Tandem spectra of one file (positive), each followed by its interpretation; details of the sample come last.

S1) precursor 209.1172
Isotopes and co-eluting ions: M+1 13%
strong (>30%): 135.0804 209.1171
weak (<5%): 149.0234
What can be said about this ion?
The ion is C12H17O3+. (p = 0.99). RT 10.3 min. Collision energy 23.
Annotated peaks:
135.0804 C9H11O+ (loss of C3H6O2)
209.1171 precursor

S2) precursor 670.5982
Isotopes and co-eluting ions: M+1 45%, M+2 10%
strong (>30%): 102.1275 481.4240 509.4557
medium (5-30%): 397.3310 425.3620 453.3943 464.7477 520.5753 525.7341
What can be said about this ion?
The ion is C40H80NO6+. Class: Glycerolipids. (p = 0.99). RT 10.3 min. Collision energy 23.
Annotated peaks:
397.3310 C24H45O4+
425.3620 C26H49O4+
453.3943 C28H53O4+
481.4240 C30H57O4+
509.4557 C32H61O4+

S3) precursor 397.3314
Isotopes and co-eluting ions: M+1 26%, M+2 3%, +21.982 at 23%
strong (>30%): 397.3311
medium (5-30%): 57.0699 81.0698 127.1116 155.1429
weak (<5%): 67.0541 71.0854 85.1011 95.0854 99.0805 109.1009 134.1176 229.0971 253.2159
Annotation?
The ion is C24H45O4+. (p = 0.99). RT 10.4 min. Collision energy 23.
Annotated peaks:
57.0699 C4H9+
67.0541 C5H7+
71.0854 C5H11+
81.0698 C6H9+
85.1011 C6H13+
95.0854 C7H11+
99.0805 C6H11O+
109.1009 C8H13+
127.1116 C8H15O+
155.1429 C10H19O+
253.2159 C16H29O2+
397.3311 precursor

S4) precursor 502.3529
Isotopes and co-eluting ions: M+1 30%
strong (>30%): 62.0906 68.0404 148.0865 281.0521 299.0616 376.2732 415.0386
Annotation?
No annotation. RT 10.4 min. Collision energy 23.

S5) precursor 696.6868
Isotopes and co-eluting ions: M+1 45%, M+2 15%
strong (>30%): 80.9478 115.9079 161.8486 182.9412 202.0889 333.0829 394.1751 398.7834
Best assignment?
No confident match or formula. RT 10.4 min. Collision energy 23.

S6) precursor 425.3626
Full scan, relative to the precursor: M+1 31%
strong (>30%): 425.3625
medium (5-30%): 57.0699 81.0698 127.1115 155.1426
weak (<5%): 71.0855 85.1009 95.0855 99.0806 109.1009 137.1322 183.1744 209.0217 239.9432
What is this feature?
The ion is C26H49O4+. Possibly formed in the source. (p = 1.00). RT 10.4 min. Collision energy 23.
Annotated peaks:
57.0699 C4H9+
71.0855 C5H11+
81.0698 C6H9+
85.1009 C6H13+
95.0855 C7H11+
99.0806 C6H11O+
109.1009 C8H13+
127.1115 C8H15O+
137.1322 C10H17+
155.1426 C10H19O+
183.1744 C12H23O+
425.3625 precursor

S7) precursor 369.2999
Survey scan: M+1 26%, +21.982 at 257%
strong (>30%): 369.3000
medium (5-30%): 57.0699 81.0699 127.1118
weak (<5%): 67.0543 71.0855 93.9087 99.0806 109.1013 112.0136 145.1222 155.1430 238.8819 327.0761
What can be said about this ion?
The ion is C22H41O4+. Possibly formed in the source. (p = 1.00). RT 10.4 min. Collision energy 23.
Annotated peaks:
57.0699 C4H9+
67.0543 C5H7+
71.0855 C5H11+
81.0699 C6H9+
99.0806 C6H11O+
109.1013 C8H13+
127.1118 C8H15O+
155.1430 C10H19O+
369.3000 precursor

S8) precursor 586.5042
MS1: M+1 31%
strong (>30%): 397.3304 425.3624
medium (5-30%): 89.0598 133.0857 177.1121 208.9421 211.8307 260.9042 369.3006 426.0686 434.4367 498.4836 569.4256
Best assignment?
Tentative composition C34H68NO6+. RT 10.4 min. Collision energy 23.
Annotated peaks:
369.3006 C22H41O4+
397.3304 C24H45O4+
425.3624 C26H49O4+
434.4367 C29H56NO+

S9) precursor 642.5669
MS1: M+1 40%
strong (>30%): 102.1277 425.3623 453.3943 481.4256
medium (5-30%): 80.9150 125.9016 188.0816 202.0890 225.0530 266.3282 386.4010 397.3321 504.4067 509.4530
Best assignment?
The ion is C38H76NO6+. Class: Glycerolipids. (p = 0.99). RT 10.4 min. Collision energy 23.
Annotated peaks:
397.3321 C24H45O4+
425.3623 C26H49O4+
453.3943 C28H53O4+
481.4256 C30H57O4+

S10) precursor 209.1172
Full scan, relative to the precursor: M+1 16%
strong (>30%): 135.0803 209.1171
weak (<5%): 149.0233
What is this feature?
The ion is C12H17O3+. (p = 0.99). RT 10.5 min. Collision energy 23.
Annotated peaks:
135.0803 C9H11O+ (loss of C3H6O2)
209.1171 precursor

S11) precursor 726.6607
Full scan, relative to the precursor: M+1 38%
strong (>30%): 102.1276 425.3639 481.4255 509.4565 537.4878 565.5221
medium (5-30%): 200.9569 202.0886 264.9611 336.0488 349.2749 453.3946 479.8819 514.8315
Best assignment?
The ion is C44H88NO6+. Class: Glycerolipids. (p = 0.99). RT 10.5 min. Collision energy 23.
Annotated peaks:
453.3946 C28H53O4+
481.4255 C30H57O4+
509.4565 C32H61O4+
537.4878 C34H65O4+

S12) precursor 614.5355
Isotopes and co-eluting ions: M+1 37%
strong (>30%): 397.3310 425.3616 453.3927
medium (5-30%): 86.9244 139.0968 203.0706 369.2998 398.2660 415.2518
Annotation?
C36H72NO6+; most likely C36H68O6 as [M+NH4]+. No structure assigned. (p = 0.97). RT 10.5 min. Collision energy 23.
Annotated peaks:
369.2998 C22H41O4+
397.3310 C24H45O4+
425.3616 C26H49O4+
453.3927 C28H53O4+

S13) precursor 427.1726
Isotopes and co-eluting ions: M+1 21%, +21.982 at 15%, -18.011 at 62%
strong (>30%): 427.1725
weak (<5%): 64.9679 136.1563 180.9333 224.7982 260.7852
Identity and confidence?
No annotation. RT 10.5 min. Collision energy 23.

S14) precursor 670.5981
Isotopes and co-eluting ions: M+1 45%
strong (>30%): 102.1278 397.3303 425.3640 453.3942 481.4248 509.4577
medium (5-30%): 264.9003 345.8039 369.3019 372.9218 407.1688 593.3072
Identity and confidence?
The ion is C40H80NO6+. (p = 0.99). RT 10.5 min. Collision energy 23.
Annotated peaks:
397.3303 C24H45O4+
453.3942 C28H53O4+
481.4248 C30H57O4+
509.4577 C32H61O4+

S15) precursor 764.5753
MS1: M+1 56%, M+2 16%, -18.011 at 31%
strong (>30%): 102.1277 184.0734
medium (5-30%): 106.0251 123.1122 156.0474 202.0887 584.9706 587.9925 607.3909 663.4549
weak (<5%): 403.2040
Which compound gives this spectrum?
Not annotated. RT 10.5 min. Collision energy 23.

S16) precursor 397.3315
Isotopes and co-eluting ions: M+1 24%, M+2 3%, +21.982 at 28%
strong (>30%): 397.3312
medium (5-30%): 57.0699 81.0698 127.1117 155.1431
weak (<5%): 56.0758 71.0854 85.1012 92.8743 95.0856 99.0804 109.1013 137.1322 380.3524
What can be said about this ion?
The ion is C24H45O4+. Possibly formed in the source. (p = 0.99). RT 10.5 min. Collision energy 23.
Annotated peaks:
57.0699 C4H9+
71.0854 C5H11+
81.0698 C6H9+
85.1012 C6H13+
95.0856 C7H11+
99.0804 C6H11O+
109.1013 C8H13+
127.1117 C8H15O+
137.1322 C10H17+
155.1431 C10H19O+
397.3312 precursor

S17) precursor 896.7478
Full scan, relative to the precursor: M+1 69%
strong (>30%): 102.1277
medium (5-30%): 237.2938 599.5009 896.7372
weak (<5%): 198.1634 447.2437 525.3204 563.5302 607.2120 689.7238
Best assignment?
Unassigned. RT 10.5 min. Collision energy 23.

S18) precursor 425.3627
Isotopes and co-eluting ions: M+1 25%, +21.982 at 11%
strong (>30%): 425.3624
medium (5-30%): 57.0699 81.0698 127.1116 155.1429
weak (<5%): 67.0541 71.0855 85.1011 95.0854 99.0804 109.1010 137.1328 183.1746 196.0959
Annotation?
The ion is C26H49O4+. Possibly formed in the source. (p = 1.00). RT 10.6 min. Collision energy 23.
Annotated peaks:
57.0699 C4H9+
67.0541 C5H7+
71.0855 C5H11+
81.0698 C6H9+
85.1011 C6H13+
95.0854 C7H11+
99.0804 C6H11O+
109.1010 C8H13+
127.1116 C8H15O+
137.1328 C10H17+
155.1429 C10H19O+
183.1746 C12H23O+
425.3624 precursor

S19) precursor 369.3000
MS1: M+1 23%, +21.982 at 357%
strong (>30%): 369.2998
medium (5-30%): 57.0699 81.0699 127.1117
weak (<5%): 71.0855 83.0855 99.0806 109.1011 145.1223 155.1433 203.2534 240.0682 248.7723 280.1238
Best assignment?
The ion is C22H41O4+. Possibly formed in the source. (p = 1.00). RT 10.6 min. Collision energy 23.
Annotated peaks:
57.0699 C4H9+
71.0855 C5H11+
81.0699 C6H9+
83.0855 C6H11+
99.0806 C6H11O+
109.1011 C8H13+
127.1117 C8H15O+
145.1223 C8H17O2+
155.1433 C10H19O+
369.2998 precursor

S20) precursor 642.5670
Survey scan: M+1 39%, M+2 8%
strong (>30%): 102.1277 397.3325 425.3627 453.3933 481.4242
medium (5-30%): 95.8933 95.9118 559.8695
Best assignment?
The ion is C38H76NO6+. (p = 0.99). RT 10.6 min. Collision energy 23.
Annotated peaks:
425.3627 C26H49O4+
453.3933 C28H53O4+
481.4242 C30H57O4+

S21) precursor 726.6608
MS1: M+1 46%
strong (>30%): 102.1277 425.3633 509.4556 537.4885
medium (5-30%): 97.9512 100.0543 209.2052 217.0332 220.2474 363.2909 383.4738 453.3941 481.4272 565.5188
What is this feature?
The ion is C44H88NO6+. (p = 0.99). RT 10.7 min. Collision energy 23.
Annotated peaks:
425.3633 C26H49O4+
453.3941 C28H53O4+
509.4556 C32H61O4+
537.4885 C34H65O4+
565.5188 C36H69O4+

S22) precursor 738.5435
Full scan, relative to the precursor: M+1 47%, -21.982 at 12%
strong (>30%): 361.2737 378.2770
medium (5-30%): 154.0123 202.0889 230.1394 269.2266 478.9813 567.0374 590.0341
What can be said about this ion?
The ion is C42H77NO7P+. Class: Glycerophospholipids. (p = 1.00). RT 10.7 min. Collision energy 23.
Annotated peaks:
230.1394 C11H20NO4+
269.2266 C20H29+
361.2737 C23H37O3+
378.2770 C19H41NO4P+

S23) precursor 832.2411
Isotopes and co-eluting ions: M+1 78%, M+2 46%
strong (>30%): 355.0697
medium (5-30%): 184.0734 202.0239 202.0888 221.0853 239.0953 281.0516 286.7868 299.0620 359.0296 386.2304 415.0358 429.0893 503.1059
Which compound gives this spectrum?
No confident match or formula. RT 10.7 min. Collision energy 23.

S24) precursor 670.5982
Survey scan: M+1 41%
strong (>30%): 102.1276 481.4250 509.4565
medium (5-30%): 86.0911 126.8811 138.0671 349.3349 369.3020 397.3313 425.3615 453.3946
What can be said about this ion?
The ion is C40H80NO6+. (p = 0.99). RT 10.7 min. Collision energy 23.
Annotated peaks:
138.0671 C8H10O2+•
397.3313 C24H45O4+
425.3615 C26H49O4+
453.3946 C28H53O4+
481.4250 C30H57O4+
509.4565 C32H61O4+

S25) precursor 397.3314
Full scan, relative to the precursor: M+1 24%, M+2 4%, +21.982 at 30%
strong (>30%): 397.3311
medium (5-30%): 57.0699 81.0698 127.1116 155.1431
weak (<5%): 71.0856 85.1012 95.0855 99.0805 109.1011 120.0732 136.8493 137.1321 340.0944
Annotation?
The ion is C24H45O4+. Possibly formed in the source. (p = 0.99). RT 10.7 min. Collision energy 23.
Annotated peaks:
57.0699 C4H9+
71.0856 C5H11+
81.0698 C6H9+
85.1012 C6H13+
95.0855 C7H11+
99.0805 C6H11O+
109.1011 C8H13+
127.1116 C8H15O+
137.1321 C10H17+
155.1431 C10H19O+
397.3311 precursor

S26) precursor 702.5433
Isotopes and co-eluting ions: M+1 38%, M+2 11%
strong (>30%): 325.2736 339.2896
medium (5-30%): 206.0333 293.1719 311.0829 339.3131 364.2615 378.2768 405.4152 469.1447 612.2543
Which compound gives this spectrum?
C39H77NO7P+; most likely C39H76NO7P as [M+H]+. No structure assigned. (p = 0.97). RT 10.7 min. Collision energy 23.
Annotated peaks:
325.2736 C20H37O3+
339.2896 C21H39O3+
364.2615 C18H39NO4P+
378.2768 C19H41NO4P+

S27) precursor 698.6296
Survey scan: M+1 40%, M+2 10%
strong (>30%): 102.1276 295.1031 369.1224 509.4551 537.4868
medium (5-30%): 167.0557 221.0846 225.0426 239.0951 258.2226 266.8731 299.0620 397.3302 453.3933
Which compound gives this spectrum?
The ion is C42H84NO6+. (p = 0.99). RT 10.7 min. Collision energy 23.
Annotated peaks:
167.0557 C5H11O6+
397.3302 C24H45O4+
453.3933 C28H53O4+
509.4551 C32H61O4+
537.4868 C34H65O4+

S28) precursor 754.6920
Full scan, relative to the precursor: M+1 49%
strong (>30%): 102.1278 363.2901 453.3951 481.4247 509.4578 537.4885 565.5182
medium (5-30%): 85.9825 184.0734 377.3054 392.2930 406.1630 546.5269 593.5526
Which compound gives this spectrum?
The ion is C46H92NO6+. Class: Glycerolipids. (p = 0.99). RT 10.7 min. Collision energy 23.
Annotated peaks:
184.0734 C9H12O4+•
363.2901 C23H39O3+
377.3054 C24H41O3+
392.2930 C24H40O4+•
453.3951 C28H53O4+
481.4247 C30H57O4+
509.4578 C32H61O4+
537.4885 C34H65O4+
565.5182 C36H69O4+

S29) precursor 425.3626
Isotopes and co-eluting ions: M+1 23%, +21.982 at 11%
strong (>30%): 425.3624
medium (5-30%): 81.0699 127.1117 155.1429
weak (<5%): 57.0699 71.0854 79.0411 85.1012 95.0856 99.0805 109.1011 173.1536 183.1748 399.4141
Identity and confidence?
The ion is C26H49O4+. Possibly formed in the source. (p = 1.00). RT 10.8 min. Collision energy 23.
Annotated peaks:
57.0699 C4H9+
71.0854 C5H11+
81.0699 C6H9+
85.1012 C6H13+
95.0856 C7H11+
99.0805 C6H11O+
109.1011 C8H13+
127.1117 C8H15O+
155.1429 C10H19O+
173.1536 C10H21O2+
183.1748 C12H23O+
425.3624 precursor

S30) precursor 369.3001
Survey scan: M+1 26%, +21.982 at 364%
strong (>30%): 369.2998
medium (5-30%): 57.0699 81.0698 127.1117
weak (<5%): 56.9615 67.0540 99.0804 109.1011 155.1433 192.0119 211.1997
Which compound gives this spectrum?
The ion is C22H41O4+. Possibly formed in the source. (p = 1.00). RT 10.8 min. Collision energy 23.
Annotated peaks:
57.0699 C4H9+
81.0698 C6H9+
99.0804 C6H11O+
109.1011 C8H13+
127.1117 C8H15O+
369.2998 precursor

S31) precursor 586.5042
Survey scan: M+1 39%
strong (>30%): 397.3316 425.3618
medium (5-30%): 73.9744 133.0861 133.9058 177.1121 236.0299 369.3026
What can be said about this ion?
Tentative composition C34H68NO6+. RT 10.8 min. Collision energy 23.
Annotated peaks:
397.3316 C24H45O4+
425.3618 C26H49O4+

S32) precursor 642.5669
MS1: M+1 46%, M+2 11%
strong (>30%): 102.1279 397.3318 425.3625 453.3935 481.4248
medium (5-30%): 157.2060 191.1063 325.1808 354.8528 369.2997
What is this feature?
The ion is C38H76NO6+. (p = 1.00). RT 10.8 min. Collision energy 23.
Annotated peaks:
191.1063 C12H15O2+
369.2997 C22H41O4+
397.3318 C24H45O4+
425.3625 C26H49O4+
453.3935 C28H53O4+
481.4248 C30H57O4+

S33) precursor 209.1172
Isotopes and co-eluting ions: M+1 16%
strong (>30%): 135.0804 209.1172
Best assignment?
The ion is C12H17O3+. (p = 0.90). RT 10.8 min. Collision energy 23.
Ranked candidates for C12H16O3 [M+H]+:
ethyl 2-(4-methoxyphenyl)propanoate, CCOC(=O)C(C)c1ccc(OC)cc1 11%
other 89%
Annotated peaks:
135.0804 C9H11O+ (loss of C3H6O2)
209.1172 precursor

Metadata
Species: Homo sapiens
Instrument: Thermo Orbitrap Exploris 240
Study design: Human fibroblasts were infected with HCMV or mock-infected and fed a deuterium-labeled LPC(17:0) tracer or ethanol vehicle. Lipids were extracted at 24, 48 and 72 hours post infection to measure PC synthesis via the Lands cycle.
Sample metadata: strain: HFF-hTERT fibroblasts; time: 72 hours post infection; treatment: HCMV infection (TB40/E-GFP); material: cultured fibroblast cells; chromatography: Reversed phase; Phenomenex Kinetex C18 (100 x 2.1mm,2.6um)
Project: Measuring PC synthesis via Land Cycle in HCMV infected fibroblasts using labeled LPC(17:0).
